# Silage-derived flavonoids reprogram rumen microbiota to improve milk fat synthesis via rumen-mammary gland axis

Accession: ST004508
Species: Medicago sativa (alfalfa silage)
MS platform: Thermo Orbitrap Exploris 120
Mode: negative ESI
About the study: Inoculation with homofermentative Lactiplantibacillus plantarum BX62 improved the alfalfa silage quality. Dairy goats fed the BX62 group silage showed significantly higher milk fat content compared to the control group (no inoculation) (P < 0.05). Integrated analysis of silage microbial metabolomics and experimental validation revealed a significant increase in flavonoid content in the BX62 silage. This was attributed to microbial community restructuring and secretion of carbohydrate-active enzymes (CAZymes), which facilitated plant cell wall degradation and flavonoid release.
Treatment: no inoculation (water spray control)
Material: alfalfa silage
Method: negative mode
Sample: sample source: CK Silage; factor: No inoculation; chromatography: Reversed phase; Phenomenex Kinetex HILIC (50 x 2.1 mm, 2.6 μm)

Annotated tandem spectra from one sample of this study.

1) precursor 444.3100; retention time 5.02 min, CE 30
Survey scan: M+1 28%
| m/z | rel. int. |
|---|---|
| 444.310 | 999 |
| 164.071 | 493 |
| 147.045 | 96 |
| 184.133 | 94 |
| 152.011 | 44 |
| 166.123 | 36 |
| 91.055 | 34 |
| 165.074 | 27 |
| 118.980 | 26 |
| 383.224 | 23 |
Ion C27H42NO4-, likely [M-H]- of C27H43NO4; structure open. Likely class: Carboxylic acids and derivatives.
Annotated peaks: m/z 91.055 C7H7- | m/z 147.045 C9H7O2- | m/z 164.071 C9H10NO2- | m/z 166.123 C10H16NO- | m/z 184.133 C10H18NO2- | m/z 444.310 C27H42NO4- (precursor)

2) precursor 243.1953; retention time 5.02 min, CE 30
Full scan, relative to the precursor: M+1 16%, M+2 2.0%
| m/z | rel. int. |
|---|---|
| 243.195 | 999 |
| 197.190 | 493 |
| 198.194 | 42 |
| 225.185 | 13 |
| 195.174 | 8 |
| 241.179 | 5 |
Composition C14H27O3-; not identified further. Likely class: Fatty Acyls.
Annotated peaks: m/z 197.190 C13H25O- (loss of CH2O2) | m/z 243.195 C14H27O3- (precursor)

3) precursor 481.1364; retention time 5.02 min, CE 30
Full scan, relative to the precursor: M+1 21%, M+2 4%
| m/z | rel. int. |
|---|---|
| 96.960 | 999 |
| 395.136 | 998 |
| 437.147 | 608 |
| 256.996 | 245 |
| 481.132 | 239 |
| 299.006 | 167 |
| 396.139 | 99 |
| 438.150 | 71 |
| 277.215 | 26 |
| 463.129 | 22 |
Ion C19H29O12S-, likely [M-H]- of C19H30O12S; structure open.
Annotated peaks: m/z 96.960 HO4S- | m/z 256.996 C6H9O9S- | m/z 299.006 C8H11O10S- | m/z 395.136 C16H27O9S- (loss of C3H2O3) | m/z 437.147 C18H29O10S- (loss of CO2) | m/z 481.132 C19H29O12S- (precursor)

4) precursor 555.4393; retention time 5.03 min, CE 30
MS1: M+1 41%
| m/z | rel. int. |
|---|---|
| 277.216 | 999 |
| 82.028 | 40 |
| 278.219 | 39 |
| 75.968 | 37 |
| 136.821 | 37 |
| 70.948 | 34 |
Composition C36H59O4-; not identified further. Likely class: Fatty Acyls.
Annotated peaks: m/z 277.216 C18H29O2-

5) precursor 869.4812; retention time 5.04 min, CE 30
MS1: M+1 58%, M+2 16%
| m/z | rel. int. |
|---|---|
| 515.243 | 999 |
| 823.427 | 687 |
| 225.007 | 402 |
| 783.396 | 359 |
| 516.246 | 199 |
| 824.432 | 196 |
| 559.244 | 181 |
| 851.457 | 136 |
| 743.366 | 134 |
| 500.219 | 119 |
Unknown.

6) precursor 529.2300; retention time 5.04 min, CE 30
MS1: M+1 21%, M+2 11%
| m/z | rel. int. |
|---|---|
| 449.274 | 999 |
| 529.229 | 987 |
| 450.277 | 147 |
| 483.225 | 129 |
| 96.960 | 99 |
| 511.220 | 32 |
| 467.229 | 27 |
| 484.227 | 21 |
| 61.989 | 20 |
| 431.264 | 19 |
Composition C22H41O12S-; not identified further.
Annotated peaks: m/z 96.960 HO4S- | m/z 449.274 C22H41O9- (loss of SO3) | m/z 483.225 C21H39O10S- (loss of CH2O2) | m/z 529.229 C22H41O12S- (precursor)

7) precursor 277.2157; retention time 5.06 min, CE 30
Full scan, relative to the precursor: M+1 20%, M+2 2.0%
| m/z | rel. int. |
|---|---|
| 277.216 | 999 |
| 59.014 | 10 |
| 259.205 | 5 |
Composition C18H29O2-; not identified further. Possibly formed in the source.
Annotated peaks: m/z 59.014 C2H3O2- | m/z 259.205 C18H27O- (loss of H2O) | m/z 277.216 C18H29O2- (precursor)

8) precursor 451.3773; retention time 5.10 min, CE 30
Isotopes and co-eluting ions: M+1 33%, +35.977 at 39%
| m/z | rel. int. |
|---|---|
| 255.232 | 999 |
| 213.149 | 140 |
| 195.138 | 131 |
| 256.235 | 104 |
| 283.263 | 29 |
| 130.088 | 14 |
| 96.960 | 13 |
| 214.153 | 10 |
Ion C28H51O4-, likely [M-H]- of C28H52O4; structure open.
Possible structures for C28H52O4 [M-H]- (probability): CCCC=CC(CCCCCC(=O)O)OC(=O)CCCCCCCCCCCCCCC (in silico), p=6% | CCCCCCC=CCC(CC(=O)O)OC(=O)CCCCCCCCCCCCCCC (in silico), p=4% | none of these, p=90%
Annotated peaks: m/z 195.138 C12H19O2- | m/z 213.149 C12H21O3- | m/z 255.232 C16H31O2-

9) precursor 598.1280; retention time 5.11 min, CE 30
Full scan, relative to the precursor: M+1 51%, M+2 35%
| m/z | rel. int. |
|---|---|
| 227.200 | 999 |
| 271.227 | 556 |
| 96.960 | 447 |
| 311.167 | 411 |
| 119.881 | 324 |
Unknown.

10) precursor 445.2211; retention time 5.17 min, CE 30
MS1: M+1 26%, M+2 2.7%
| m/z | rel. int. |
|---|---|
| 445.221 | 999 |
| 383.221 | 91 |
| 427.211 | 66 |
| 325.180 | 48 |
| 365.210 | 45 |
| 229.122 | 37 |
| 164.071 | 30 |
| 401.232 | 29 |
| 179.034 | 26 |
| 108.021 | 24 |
Ion C25H33O7-, likely [M-H]- of C25H34O7; structure open.
Annotated peaks: m/z 108.021 C6H4O2-• | m/z 179.034 C9H7O4- | m/z 229.122 C15H17O2- | m/z 325.180 C21H25O3- | m/z 365.210 C24H29O3- (loss of CH4O4) | m/z 383.221 C24H31O4- (loss of CH2O3) | m/z 401.232 C24H33O5- (loss of CO2) | m/z 427.211 C25H31O6- (loss of H2O) | m/z 445.221 C25H33O7- (precursor)

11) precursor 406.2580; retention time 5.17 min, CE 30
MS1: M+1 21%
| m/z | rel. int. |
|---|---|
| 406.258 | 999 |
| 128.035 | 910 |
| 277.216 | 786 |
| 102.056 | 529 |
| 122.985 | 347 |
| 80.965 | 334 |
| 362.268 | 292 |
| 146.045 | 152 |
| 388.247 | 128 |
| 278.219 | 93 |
Composition C23H36NO5-; not identified further. Likely class: Carboxylic acids and derivatives.
Annotated peaks: m/z 102.056 C4H8NO2- | m/z 128.035 C5H6NO3- | m/z 146.045 C5H8NO4- | m/z 277.216 C18H29O2- | m/z 362.268 C22H36NO3- (loss of CO2) | m/z 388.247 C23H34NO4- (loss of H2O) | m/z 406.258 C23H36NO5- (precursor)

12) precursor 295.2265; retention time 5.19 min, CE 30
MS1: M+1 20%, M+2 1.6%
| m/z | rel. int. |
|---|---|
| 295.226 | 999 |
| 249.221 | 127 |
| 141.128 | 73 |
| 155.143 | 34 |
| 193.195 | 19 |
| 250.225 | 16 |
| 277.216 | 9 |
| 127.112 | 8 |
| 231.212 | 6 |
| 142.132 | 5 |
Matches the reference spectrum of FA 18:2;O: C18H32O3, ion [M-H]-. Only the carbons, unsaturation and extra oxygens of the chain are known.
Annotated peaks: m/z 127.112 C8H15O- | m/z 141.128 C9H17O- | m/z 155.143 C10H19O- | m/z 249.221 C17H29O- (loss of CH2O2) | m/z 277.216 C18H29O2- (loss of H2O) | m/z 295.226 C18H31O3- (precursor)

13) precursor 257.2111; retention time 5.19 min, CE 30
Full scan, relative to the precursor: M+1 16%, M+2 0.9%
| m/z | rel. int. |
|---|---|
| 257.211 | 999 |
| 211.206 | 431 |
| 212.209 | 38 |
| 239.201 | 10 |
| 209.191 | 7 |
Composition C15H29O3-; not identified further. Likely class: Fatty Acyls.
Annotated peaks: m/z 211.206 C14H27O- (loss of CH2O2) | m/z 257.211 C15H29O3- (precursor)

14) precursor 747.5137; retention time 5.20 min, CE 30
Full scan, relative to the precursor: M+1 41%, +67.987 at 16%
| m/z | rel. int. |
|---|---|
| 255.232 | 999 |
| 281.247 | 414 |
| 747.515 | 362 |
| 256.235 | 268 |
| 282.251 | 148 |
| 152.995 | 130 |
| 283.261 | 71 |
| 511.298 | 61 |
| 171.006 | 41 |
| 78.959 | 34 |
Fragments are those of a phosphatidylglycerol (or its isomer BMP). Mass fits PG 16:0_18:1, C40H77O10P, as [M-H]-.
Annotated peaks: m/z 152.995 C3H6O5P- | m/z 171.006 C3H8O6P- | m/z 255.232 C16H31O2- | m/z 281.247 C18H33O2- | m/z 747.515 C40H76O10P- (precursor)

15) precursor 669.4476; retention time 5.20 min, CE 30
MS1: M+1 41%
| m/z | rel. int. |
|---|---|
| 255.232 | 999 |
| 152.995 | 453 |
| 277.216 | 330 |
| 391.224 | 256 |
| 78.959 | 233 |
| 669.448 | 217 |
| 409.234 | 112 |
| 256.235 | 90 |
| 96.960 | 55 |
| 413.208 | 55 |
Fragments are those of a phosphatidic acid. Mass fits PA 16:0_18:3, C37H67O8P, as [M-H]-.
Annotated peaks: m/z 78.959 O3P- | m/z 152.995 C3H6O5P- | m/z 255.232 C16H31O2- | m/z 277.216 C18H29O2- | m/z 391.224 C19H36O6P- | m/z 409.234 C19H38O7P- | m/z 413.208 C21H34O6P- | m/z 669.448 C37H66O8P- (precursor)

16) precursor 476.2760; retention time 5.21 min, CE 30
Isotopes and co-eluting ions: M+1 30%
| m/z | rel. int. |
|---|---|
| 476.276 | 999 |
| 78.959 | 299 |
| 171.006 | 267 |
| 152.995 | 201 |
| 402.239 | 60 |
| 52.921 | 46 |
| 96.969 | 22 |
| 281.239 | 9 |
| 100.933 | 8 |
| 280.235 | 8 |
Composition C23H43NO7P-; not identified further.
Annotated peaks: m/z 78.959 O3P- | m/z 96.969 H2O4P- | m/z 152.995 C3H6O5P- | m/z 171.006 C3H8O6P- | m/z 402.239 C20H37NO5P- (loss of C3H6O2) | m/z 476.276 C23H43NO7P- (precursor)

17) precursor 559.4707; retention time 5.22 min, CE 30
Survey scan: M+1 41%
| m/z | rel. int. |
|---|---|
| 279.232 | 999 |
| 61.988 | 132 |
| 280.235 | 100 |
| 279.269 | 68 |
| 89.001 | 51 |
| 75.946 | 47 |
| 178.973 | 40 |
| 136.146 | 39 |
Composition C36H63O4-; not identified further.
Annotated peaks: m/z 279.232 C18H31O2-

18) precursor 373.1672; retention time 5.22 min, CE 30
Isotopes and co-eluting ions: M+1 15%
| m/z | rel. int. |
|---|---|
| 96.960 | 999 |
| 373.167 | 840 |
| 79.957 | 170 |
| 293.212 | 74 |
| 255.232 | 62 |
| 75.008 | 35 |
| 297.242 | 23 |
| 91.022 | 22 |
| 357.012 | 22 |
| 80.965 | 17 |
Ion C18H29O6S-, likely [M-H]- of C18H30O6S; structure open.
Annotated peaks: m/z 96.960 HO4S- | m/z 293.212 C18H29O3- (loss of SO3) | m/z 373.167 C18H29O6S- (precursor)

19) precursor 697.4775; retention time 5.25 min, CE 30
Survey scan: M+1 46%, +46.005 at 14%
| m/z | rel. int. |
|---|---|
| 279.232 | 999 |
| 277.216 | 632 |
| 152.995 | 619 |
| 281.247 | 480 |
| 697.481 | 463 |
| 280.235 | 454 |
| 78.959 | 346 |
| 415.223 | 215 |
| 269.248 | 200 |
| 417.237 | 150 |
Level 3: PA 18:1_18:2 | C39H71O8P | [M-H]-. Double-bond positions are not determined.
Annotated peaks: m/z 78.959 O3P- | m/z 152.995 C3H6O5P- | m/z 269.248 C17H33O2- | m/z 277.216 C18H29O2- | m/z 279.232 C18H31O2- | m/z 281.247 C18H33O2- | m/z 415.223 C21H36O6P- | m/z 697.481 C39H70O8P- (precursor)

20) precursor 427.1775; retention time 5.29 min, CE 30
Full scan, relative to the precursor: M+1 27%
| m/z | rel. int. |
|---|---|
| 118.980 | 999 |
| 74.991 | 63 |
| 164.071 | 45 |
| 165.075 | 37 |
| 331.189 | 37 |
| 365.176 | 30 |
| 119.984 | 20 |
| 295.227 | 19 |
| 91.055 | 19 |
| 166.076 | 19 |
Ion C21H31O7S-, likely [M-H]- of C21H32O7S; structure open.
Annotated peaks: m/z 74.991 C2H3OS- | m/z 118.980 C3H3O3S-

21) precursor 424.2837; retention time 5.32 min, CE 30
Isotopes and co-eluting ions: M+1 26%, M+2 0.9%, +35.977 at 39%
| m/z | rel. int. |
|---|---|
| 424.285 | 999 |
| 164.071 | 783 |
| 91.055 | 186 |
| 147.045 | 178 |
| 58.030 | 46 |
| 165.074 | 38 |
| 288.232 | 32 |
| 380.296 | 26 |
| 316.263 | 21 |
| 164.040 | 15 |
Composition C27H38NO3-; not identified further. Likely class: Carboxylic acids and derivatives.
Annotated peaks: m/z 58.030 C2H4NO- | m/z 91.055 C7H7- | m/z 147.045 C9H7O2- | m/z 164.071 C9H10NO2- | m/z 288.232 C19H30NO- | m/z 424.285 C27H38NO3- (precursor)

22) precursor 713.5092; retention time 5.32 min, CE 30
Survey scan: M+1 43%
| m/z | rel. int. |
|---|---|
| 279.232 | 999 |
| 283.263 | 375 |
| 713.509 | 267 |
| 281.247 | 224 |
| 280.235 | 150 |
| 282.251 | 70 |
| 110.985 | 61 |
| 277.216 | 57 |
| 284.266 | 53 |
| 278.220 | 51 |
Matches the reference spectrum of *OCC(COP(=O)(O)OC)O* with * = 2 chains, 36:2 in total: C40H75O8P, ion [M-H]-.
Annotated peaks: m/z 110.985 CH4O4P- | m/z 279.232 C18H31O2- | m/z 281.247 C18H33O2- | m/z 283.263 C18H35O2- | m/z 713.509 C40H74O8P- (precursor)

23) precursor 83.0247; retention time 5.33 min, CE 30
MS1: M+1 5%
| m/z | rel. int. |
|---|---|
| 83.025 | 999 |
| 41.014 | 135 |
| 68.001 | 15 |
Ion C3H3N2O-, likely [M-H]- of C3H4N2O; structure open.
Possible structures for C3H4N2O [M-H]- (probability): N-cyanoacetamide, CC(=O)NC#N, p=39% | none of these, p=61%
Annotated peaks: m/z 68.001 C2N2O-• | m/z 83.025 C3H3N2O- (precursor)

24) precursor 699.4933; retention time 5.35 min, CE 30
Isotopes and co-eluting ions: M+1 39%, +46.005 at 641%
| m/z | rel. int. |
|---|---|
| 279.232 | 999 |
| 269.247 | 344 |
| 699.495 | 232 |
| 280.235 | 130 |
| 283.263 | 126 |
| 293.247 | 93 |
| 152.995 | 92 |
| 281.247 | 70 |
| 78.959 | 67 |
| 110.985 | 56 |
Ion C39H72O8P-, likely [M-H]- of C39H73O8P; structure open.
Possible structures for C39H73O8P [M-H]- (probability): CCCCCC=CCC=CCCCCCCCC(=O)OC(COC(=O)CCCCCCCCCCCCCCCC)COP(=O)(O)OC, p=18% | CCCCCCC=CCCCCCCCC(=O)OCC(COP(=O)(O)OC)OC(=O)CCCCCCCC=CCCCCCCCCC, p=3% | CCCCCC=CCC=CCCCCCCCC(=O)OCC(COP(=O)(O)OC)OC(=O)CCCCCCCCCCCCCCCC (in silico), p=3% | none of these, p=76%
Annotated peaks: m/z 78.959 O3P- | m/z 110.985 CH4O4P- | m/z 152.995 C3H6O5P- | m/z 269.247 C17H33O2- | m/z 279.232 C18H31O2- | m/z 281.247 C18H33O2- | m/z 283.263 C18H35O2- | m/z 293.247 C19H33O2- | m/z 699.495 C39H72O8P- (precursor)

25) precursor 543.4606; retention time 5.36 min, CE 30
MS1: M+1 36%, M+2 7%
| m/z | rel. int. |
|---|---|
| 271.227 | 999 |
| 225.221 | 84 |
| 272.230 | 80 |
Composition C32H63O6-; not identified further. Likely class: Fatty Acyls.
Annotated peaks: m/z 225.221 C15H29O- | m/z 271.227 C16H31O3-

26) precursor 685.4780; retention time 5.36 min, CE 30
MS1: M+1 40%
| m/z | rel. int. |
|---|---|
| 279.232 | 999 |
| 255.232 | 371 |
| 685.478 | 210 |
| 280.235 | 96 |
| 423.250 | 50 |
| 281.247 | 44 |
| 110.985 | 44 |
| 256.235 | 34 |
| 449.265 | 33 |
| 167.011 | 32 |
Composition C38H70O8P-; not identified further. Likely class: Glycerophospholipids.
Annotated peaks: m/z 110.985 CH4O4P- | m/z 255.232 C16H31O2- | m/z 279.232 C18H31O2- | m/z 281.247 C18H33O2- | m/z 423.250 C20H40O7P- | m/z 685.478 C38H70O8P- (precursor)

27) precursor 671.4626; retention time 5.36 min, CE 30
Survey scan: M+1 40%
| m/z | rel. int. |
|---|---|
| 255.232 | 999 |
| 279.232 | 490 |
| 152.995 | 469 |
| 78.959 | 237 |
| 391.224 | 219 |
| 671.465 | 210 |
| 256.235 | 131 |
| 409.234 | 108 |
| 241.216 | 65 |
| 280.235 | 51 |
Lipid: PA 16:0_18:2 (C37H69O8P, [M-H]-). Double-bond positions are not determined.
Annotated peaks: m/z 78.959 O3P- | m/z 152.995 C3H6O5P- | m/z 241.216 C15H29O2- | m/z 255.232 C16H31O2- | m/z 279.232 C18H31O2- | m/z 391.224 C19H36O6P- | m/z 409.234 C19H38O7P- | m/z 671.465 C37H68O8P- (precursor)

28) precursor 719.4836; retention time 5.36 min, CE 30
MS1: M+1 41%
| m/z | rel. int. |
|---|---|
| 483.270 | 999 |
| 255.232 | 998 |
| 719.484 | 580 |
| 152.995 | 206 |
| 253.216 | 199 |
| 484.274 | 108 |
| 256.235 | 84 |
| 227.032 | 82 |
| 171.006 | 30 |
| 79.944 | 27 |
phosphatidylglycerol (or its isomer BMP); PG 16:0_16:1; C38H73O10P; [M-H]-. Chain lengths come from the fragments; sn-positions and double-bond positions are open.
Annotated peaks: m/z 152.995 C3H6O5P- | m/z 227.032 C6H12O7P- | m/z 253.216 C16H29O2- | m/z 255.232 C16H31O2- | m/z 483.270 C22H44O9P- | m/z 719.484 C38H72O10P- (precursor)

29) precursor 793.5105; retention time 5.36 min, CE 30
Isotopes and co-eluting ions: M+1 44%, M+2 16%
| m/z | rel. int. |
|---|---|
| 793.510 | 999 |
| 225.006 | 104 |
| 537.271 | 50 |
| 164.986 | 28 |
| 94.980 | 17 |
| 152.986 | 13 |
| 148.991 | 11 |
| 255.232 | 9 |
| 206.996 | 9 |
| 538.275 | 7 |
Lipid: SQDG 32:0 (C41H78O12S, [M-H]-).
Annotated peaks: m/z 94.980 CH3O3S- | m/z 148.991 C4H5O4S- | m/z 152.986 C3H5O5S- | m/z 164.986 C4H5O5S- | m/z 206.996 C6H7O6S- | m/z 225.006 C6H9O7S- | m/z 255.232 C16H31O2- | m/z 537.271 C25H45O10S- | m/z 793.510 C41H77O12S- (precursor)

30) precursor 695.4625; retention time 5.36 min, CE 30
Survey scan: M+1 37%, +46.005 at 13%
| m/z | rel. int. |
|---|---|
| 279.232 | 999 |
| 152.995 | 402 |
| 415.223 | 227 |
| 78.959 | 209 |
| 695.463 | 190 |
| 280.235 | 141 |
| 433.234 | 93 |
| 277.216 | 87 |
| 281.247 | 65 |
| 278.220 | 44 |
Lipid: PA 18:2_18:2 (C39H69O8P, [M-H]-).
Annotated peaks: m/z 78.959 O3P- | m/z 152.995 C3H6O5P- | m/z 277.216 C18H29O2- | m/z 279.232 C18H31O2- | m/z 281.247 C18H33O2- | m/z 415.223 C21H36O6P- | m/z 433.234 C21H38O7P- | m/z 695.463 C39H68O8P- (precursor)

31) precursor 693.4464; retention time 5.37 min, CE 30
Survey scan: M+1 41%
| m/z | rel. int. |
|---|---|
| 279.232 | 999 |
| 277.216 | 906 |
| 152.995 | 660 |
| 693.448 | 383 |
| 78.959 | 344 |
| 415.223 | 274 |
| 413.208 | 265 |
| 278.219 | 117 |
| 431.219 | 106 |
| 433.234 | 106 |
Composition C37H67NaO8P-; not identified further. This ion alone may not settle the call.
Annotated peaks: m/z 78.959 O3P- | m/z 277.216 C18H29O2- | m/z 279.232 C18H31O2- | m/z 413.208 C21H34O6P- | m/z 415.223 C21H36O6P- | m/z 431.219 C21H36O7P- | m/z 433.234 C21H38O7P- | m/z 693.448 C37H67NaO8P- (precursor)

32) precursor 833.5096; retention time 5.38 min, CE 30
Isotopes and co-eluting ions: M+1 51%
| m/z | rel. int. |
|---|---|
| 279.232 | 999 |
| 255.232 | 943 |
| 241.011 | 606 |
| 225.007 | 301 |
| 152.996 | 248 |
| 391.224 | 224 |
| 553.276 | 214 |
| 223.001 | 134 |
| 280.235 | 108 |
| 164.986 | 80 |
Unknown.

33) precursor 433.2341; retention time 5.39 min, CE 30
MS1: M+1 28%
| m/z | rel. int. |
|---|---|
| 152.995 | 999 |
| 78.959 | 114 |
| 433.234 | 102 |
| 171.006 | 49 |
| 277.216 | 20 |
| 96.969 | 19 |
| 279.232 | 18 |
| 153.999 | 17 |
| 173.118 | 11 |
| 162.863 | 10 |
Ion C21H38O7P-, likely [M-H]- of C21H39O7P; structure open. Likely class: Glycerophospholipids.
Annotated peaks: m/z 78.959 O3P- | m/z 152.995 C3H6O5P- | m/z 171.006 C3H8O6P- | m/z 433.234 C21H38O7P- (precursor)

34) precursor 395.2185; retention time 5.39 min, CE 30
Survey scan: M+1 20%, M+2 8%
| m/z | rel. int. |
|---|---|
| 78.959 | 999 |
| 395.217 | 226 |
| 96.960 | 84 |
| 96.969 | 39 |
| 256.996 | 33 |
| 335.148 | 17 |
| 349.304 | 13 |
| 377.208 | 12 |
Ion C18H36O7P-, likely [M-H]- of C18H37O7P; structure open.
Possible structures for C18H37O7P [M-H]- (probability): phosphonooxy-(10S)-hydroxyoctadecanoate, CCCCCCCCC(O)C(CCCCCCCC(=O)O)OP(=O)(O)O, p=39% | 9-hydroxy-10-phosphonooxyoctadecanoic acid, CCCCCCCCC(OP(=O)(O)O)C(O)CCCCCCCC(=O)O, p=6% | phosphono 12-hydroxyoctadecaneperoxoate, CCCCCCC(O)CCCCCCCCCCC(=O)OOP(=O)(O)O, p=3% | none of these, p=52%
Annotated peaks: m/z 78.959 O3P- | m/z 395.217 C18H36O7P- (precursor)

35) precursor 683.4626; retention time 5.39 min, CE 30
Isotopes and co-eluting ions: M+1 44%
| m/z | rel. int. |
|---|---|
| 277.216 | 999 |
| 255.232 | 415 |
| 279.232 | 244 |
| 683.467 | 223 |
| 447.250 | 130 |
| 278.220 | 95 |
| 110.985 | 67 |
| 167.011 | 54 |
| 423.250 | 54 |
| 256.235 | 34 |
Level 3: C38H69O8P | [M-H]- | *OCC(COP(=O)(O)OC)O* with * = 2 chains, 34:3 in total or isomer. Sum composition; the individual chains are not resolved.
Annotated peaks: m/z 110.985 CH4O4P- | m/z 167.011 C4H8O5P- | m/z 255.232 C16H31O2- | m/z 277.216 C18H29O2- | m/z 683.467 C38H68O8P- (precursor)

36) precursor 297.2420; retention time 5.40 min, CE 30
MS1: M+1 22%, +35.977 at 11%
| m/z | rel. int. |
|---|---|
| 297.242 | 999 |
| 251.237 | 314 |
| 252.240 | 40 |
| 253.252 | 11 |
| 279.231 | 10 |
Composition C18H33O3-; not identified further. Likely class: Fatty Acyls.
Annotated peaks: m/z 251.237 C17H31O- (loss of CH2O2) | m/z 297.242 C18H33O3- (precursor)

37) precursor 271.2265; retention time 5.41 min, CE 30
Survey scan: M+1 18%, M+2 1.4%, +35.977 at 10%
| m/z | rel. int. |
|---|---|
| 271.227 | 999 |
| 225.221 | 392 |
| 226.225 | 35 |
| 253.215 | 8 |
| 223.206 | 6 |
Composition C16H31O3-; not identified further. Likely class: Fatty Acyls.
Annotated peaks: m/z 225.221 C15H29O- (loss of CH2O2) | m/z 271.227 C16H31O3- (precursor)

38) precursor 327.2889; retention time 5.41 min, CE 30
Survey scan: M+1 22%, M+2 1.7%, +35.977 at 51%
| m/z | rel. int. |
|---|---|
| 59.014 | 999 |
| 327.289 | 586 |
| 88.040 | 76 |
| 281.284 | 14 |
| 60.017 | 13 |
Ion C20H39O3-, likely [M-H]- of C20H40O3; structure open. Likely class: Fatty Acyls.
Annotated peaks: m/z 59.014 C2H3O2- | m/z 327.289 C20H39O3- (precursor)
